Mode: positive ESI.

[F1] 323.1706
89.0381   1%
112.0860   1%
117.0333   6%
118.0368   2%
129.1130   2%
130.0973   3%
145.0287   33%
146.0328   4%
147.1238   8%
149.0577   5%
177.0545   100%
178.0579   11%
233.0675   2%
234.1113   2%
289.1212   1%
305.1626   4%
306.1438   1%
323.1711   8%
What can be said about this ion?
Main product ions: 177.0545 C10H9O3+, 147.1238 C5H15N4O+, 145.0287 C9H5O2+, 117.0333 C8H5O+. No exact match. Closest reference: Feruloyl agmatine, COc1cc(C=CC(=O)NCCCCN=C(N)N)ccc1O ([M+H]+ 307.1765), shifted by +15.9949 (+O). Formula C15H22N4O4, [M+H]+. Likely change: an extra oxygen (hydroxylated or oxidized form). The link is tentative. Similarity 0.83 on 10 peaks. Observed at 1.9 min.

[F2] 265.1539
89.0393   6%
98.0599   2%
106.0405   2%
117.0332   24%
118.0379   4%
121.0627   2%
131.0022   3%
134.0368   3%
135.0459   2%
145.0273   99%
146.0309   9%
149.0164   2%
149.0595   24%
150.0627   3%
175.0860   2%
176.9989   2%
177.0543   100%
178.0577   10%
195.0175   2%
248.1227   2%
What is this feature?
Characteristic ions: 177.0543 feruloyl acylium. Level 2: Feruloylputrescine | C14H20N2O3 | [M+H]+ | COc1cc(C=CC(=O)NCCCCN)ccc1O No standard was run, so an isomer is possible. Belongs to Phenylpropanoids and polyketides > Cinnamic acids and derivatives. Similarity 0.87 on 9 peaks. Observed at 2.0 min.

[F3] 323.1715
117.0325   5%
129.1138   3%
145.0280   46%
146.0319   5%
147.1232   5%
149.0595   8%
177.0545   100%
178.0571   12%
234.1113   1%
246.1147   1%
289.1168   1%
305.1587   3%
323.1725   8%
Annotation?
Peaks explained: 177.0545 C10H9O3+, 149.0595 C9H9O2+, 145.0280 C9H5O2+. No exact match. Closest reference: Feruloyl agmatine, COc1cc(C=CC(=O)NCCCCN=C(N)N)ccc1O ([M+H]+ 307.1765), shifted by +15.9949 (+O). Formula C15H22N4O4, [M+H]+. Suggests an extra oxygen (hydroxylated or oxidized form). The scaffold is a hypothesis. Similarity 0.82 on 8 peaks. Observed at 2.4 min.

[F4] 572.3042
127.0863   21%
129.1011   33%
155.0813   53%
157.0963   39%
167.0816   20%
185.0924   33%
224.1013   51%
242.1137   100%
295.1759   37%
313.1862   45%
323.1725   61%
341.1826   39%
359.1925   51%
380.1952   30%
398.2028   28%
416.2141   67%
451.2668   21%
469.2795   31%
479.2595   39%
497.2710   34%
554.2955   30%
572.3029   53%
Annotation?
Peaks explained: 479.2595 C22H35N6O6+, 359.1925 C15H27N4O6+, 157.0963 C7H13N2O2+, 155.0813 C7H11N2O2+. C24H42N7O9+; most likely C24H41N7O9 as [M+H]+. No structure assigned. Class: Polypeptides. Observed at 2.9 min.
Structure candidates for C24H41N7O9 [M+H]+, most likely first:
- CC(C)C(NC(=O)CN)C(=O)NCC(=O)N1CCCC1C(=O)NC(CO)C(=O)NC(C(=O)NCC(=O)O)C(C)C (in silico), p=7%
- CC(C)C(NC(=O)C(CO)NC(=O)CNC(=O)C1CCCN1C(=O)C(NC(=O)CN)C(C)C)C(=O)NCC(=O)O, p=6%
- something else, p=87%

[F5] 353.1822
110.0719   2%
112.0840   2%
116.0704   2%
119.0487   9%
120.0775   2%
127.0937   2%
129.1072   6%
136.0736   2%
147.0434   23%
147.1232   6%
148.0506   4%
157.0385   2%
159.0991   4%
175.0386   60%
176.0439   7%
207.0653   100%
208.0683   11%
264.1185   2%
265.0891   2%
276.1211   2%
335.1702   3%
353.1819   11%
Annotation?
Main product ions: 207.0653 C11H11O4+, 175.0386 C10H7O3+, 147.1232 C5H15N4O+, 147.0434 C9H7O2+, 119.0487 C8H7O+. C16H25N4O5+; most likely C16H24N4O5 as [M+H]+. No structure assigned. Class: Cinnamic acids and derivatives. Observed at 3.0 min.
Structure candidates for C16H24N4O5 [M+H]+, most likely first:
- COc1cc(C=CC(=O)NCCC(O)CN=C(N)N)cc(OC)c1O (in silico), p=15%
- COc1cc(C=CC(=O)NCC(O)CCN=C(N)N)cc(OC)c1O (in silico), p=3%
- something else, p=82%

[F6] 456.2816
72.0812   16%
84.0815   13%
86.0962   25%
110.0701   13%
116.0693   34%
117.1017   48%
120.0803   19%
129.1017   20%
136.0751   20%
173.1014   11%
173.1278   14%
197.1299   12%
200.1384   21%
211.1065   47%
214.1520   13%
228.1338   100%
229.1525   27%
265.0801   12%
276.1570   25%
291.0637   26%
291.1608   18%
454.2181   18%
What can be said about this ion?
C21H38N5O6+; most likely C21H37N5O6 as [M+H]+. No structure assigned. Observed at 3.5 min.
Structure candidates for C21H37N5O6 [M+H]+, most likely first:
- CCC(C)C(NC(=O)C(CCC(N)=O)NC(=O)C(N)C(C)C)C(=O)N1CCCC1C(=O)O (in silico), p=8%
- CC(C)CC(NC(=O)C(CCC(N)=O)NC(=O)C(N)C(C)C)C(=O)N1CCCC1C(=O)O (in silico), p=5%
- something else, p=87%

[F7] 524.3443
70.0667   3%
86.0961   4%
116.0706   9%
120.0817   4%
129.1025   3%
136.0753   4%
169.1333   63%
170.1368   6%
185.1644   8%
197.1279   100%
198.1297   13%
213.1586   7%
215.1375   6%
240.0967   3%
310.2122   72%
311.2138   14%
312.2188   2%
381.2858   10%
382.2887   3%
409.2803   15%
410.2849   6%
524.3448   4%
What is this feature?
Assigned ions: 409.2803 C21H37N4O4+, 310.2122 C16H28N3O3+, 197.1279 C10H17N2O2+, 169.1333 C9H17N2O+. C26H46N5O6+; most likely C26H45N5O6 as [M+H]+. No structure assigned. Class: Polypeptides. Observed at 3.9 min.
Structure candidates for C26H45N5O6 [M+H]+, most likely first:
- CC(C)CC(NC(=O)C(N)C(C)C)C(=O)N1CCCC1C(=O)NC(C(=O)N1CCCC1C(=O)O)C(C)C, p=45%
- CCC(C)C(NC(=O)C(N)C(C)C)C(=O)N1CCCC1C(=O)NC(C(=O)N1CCCC1C(=O)O)C(C)C (in silico), p=5%
- something else, p=50%

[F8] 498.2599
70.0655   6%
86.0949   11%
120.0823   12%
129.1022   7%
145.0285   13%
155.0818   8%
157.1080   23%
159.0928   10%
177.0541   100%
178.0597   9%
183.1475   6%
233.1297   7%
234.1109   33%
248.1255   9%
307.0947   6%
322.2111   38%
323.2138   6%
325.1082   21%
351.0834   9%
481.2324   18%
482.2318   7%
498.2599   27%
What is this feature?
Fragments: 322.2111 C17H28N3O3+, 234.1109 C13H16NO3+, 177.0541 C10H9O3+. C27H36N3O6+; most likely C27H35N3O6 as [M+H]+. No structure assigned. Class: Cinnamic acids and derivatives. Observed at 4.0 min.
Structure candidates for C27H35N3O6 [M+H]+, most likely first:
- COc1cc(C=CC(=O)NCCCCN(CCCN)C(=O)C=Cc2ccc(O)c(OC)c2)ccc1O, p=24%
- Di-feruloyl-spermidine, COc1cc(C=CC(=O)NCCCCNCCCNC(=O)C=Cc2ccc(O)c(OC)c2)ccc1O, p=11%
- COc1cc(C=CC(=O)NCCCN(CCCCN)C(=O)C=Cc2ccc(O)c(OC)c2)ccc1O, p=10%
- something else, p=55%

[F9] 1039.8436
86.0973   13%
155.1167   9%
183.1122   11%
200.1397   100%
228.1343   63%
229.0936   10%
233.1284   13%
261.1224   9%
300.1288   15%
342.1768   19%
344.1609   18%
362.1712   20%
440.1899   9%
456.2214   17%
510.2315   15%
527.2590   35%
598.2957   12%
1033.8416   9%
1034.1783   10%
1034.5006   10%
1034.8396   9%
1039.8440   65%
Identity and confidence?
Unknown. Observed at 4.2 min.

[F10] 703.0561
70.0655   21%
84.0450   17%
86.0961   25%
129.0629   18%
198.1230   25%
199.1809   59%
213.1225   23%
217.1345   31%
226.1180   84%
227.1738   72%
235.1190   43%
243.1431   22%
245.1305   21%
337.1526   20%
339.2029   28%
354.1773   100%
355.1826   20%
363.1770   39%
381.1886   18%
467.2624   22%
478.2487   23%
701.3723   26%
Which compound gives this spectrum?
Assigned ions: 226.1180 C10H16N3O3+, 217.1345 C10H18FN2O2+, 198.1230 C9H16N3O2+, 86.0961 C5H12N+. Level 4: C20H22BrF3N8O12 | [M+H]+. Observed at 4.2 min.

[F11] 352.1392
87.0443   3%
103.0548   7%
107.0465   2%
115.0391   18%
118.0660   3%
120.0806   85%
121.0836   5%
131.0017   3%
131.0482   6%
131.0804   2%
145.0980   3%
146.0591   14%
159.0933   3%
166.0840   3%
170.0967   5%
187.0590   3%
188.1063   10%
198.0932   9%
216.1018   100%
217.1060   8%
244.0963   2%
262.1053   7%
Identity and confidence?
Fragments: 216.1018 C13H14NO2+, 120.0806 C8H10N+, 115.0391 C5H7O3+. C17H22NO7+; most likely C17H21NO7 as [M+H]+. No structure assigned. Class: Carboxylic acids and derivatives. Observed at 4.3 min.

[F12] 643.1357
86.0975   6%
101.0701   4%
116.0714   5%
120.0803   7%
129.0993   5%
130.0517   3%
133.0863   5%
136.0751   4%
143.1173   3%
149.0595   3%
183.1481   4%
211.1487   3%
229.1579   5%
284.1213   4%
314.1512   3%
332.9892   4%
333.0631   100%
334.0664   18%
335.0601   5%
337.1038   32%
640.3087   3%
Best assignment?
Main product ions: 229.1579 C16H21O+, 183.1481 C10H19N2O+, 136.0751 C8H10NO+, 133.0863 C6H13O3+, 120.0803 C8H10N+. The ion is C24H28N8NaO8S2+. Observed at 4.4 min.

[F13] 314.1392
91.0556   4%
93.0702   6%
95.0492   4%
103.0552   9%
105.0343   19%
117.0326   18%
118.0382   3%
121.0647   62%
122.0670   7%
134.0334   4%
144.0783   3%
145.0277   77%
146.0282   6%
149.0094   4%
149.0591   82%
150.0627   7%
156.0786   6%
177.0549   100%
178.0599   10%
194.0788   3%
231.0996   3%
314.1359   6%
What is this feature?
Assigned ions: 177.0549 C10H9O3+, 149.0591 C9H9O2+, 145.0277 C9H5O2+, 121.0647 C8H9O+, 117.0326 C8H5O+, 93.0702 C7H9+. Level 2: feruloyltyramine | C18H19NO4 | [M+H]+ | COc1cc(C=CC(=O)NCCc2ccc(O)cc2)ccc1O. (Benzenoids / Phenols). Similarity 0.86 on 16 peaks. Observed at 4.4 min.

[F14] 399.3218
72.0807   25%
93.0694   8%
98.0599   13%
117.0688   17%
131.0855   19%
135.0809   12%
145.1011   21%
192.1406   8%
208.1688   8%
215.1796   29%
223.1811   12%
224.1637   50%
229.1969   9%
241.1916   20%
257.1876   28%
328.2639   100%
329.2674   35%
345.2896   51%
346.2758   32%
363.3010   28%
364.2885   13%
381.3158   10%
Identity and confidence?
Peaks explained: 345.2896 C22H37N2O+, 328.2639 C22H34NO+, 224.1637 C13H22NO2+. C22H43N2O4+; most likely C22H42N2O4 as [M+H]+. No structure assigned. Observed at 4.5 min.

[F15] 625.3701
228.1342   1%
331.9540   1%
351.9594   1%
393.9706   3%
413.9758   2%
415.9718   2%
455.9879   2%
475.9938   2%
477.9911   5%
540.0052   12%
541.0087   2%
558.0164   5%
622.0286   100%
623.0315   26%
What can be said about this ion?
Unknown. Observed at 4.6 min.

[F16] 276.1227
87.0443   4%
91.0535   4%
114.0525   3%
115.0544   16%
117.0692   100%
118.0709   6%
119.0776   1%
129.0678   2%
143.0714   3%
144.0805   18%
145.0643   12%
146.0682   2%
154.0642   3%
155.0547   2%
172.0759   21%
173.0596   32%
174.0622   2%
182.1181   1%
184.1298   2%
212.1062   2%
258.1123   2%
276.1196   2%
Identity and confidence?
C15H18NO4+; most likely C15H17NO4 as [M+H]+. No structure assigned. Observed at 4.7 min.

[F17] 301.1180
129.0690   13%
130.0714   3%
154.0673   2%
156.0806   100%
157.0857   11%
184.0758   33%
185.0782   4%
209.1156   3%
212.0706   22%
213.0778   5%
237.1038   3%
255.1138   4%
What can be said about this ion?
Fragment formulas: 184.0758 C12H10NO+, 156.0806 C11H10N+. Formula only (level 4): C16H16N2O4, [M+H]+. Observed at 4.7 min.

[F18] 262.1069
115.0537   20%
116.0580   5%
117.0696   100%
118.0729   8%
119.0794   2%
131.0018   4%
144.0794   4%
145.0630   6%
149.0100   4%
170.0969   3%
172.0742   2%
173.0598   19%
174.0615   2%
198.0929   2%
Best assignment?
Fragments: 173.0598 C11H9O2+, 117.0696 C9H9+, 115.0537 C9H7+. The ion is C14H16NO4+. Observed at 4.7 min.

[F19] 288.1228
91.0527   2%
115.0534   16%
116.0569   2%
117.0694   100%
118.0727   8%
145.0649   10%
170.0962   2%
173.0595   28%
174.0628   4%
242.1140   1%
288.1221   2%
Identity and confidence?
Fragments: 173.0595 C11H9O2+, 145.0649 C10H9O+, 117.0694 C9H9+, 115.0534 C9H7+. The ion is C16H18NO4+. Observed at 5.0 min.

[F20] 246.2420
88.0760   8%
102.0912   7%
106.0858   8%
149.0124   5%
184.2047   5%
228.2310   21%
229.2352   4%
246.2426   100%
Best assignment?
Fragment formulas: 228.2310 C14H30NO+, 184.2047 C12H26N+. The ion is C14H32NO2+. Observed at 5.1 min.

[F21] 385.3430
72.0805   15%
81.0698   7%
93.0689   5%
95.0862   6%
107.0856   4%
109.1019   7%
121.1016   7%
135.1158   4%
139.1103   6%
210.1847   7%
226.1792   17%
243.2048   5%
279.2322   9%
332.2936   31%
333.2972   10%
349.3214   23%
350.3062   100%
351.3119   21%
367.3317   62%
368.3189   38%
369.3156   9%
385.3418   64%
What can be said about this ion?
Assigned ions: 367.3317 C22H43N2O2+, 350.3062 C22H40NO2+, 332.2936 C22H38NO+. C22H45N2O3+; most likely C22H44N2O3 as [M+H]+. No structure assigned. Observed at 5.2 min.

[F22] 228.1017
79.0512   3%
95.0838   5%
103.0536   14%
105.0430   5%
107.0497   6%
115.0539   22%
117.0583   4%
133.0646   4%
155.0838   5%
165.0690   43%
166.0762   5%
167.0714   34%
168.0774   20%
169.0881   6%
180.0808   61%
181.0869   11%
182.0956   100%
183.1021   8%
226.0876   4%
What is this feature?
Fragments: 182.0956 C13H12N+, 180.0808 C13H10N+, 165.0690 C13H9+. C14H14NO2+; most likely C14H13NO2 as [M+H]+. No structure assigned. Observed at 5.5 min.

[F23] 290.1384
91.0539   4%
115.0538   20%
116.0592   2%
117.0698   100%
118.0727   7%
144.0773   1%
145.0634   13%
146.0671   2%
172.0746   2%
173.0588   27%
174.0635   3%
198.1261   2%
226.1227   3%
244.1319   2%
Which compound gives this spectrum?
Fragments: 173.0588 C11H9O2+, 117.0698 C9H9+, 115.0538 C9H7+, 91.0539 C7H7+. The ion is C16H20NO4+. Observed at 5.5 min.

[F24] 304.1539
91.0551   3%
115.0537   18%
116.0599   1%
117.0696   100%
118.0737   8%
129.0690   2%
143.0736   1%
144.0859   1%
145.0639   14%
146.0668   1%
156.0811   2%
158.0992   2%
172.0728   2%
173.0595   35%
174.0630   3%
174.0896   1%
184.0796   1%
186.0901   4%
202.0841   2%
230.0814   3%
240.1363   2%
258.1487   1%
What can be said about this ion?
Assigned ions: 173.0595 C11H9O2+, 145.0639 C10H9O+, 117.0696 C9H9+, 115.0537 C9H7+. The ion is C17H22NO4+. Observed at 5.8 min.

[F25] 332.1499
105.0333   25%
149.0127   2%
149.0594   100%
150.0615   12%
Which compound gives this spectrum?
Fragments: 149.0594 C9H9O2+, 105.0333 C7H5O+. [M+NH4]+ of C18H18O5: Diethylene glycol dibenzoate, O=C(OCCOCCOC(=O)c1ccccc1)c1ccccc1. Observed at 5.9 min.
Structure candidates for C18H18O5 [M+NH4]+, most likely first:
- Diethylene glycol dibenzoate, O=C(OCCOCCOC(=O)c1ccccc1)c1ccccc1, p=97%
- something else, p=3%

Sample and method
Source given for the study: food fermentation metagenome
MS platform: maXis
Preparation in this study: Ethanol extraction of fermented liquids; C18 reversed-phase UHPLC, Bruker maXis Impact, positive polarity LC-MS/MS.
Extract: ethanol
Setting: beverage
Material: Beer
Method: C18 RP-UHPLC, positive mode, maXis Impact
Food ontology: beer
Study: GFOP - Food - Plate3 fermentedLQ
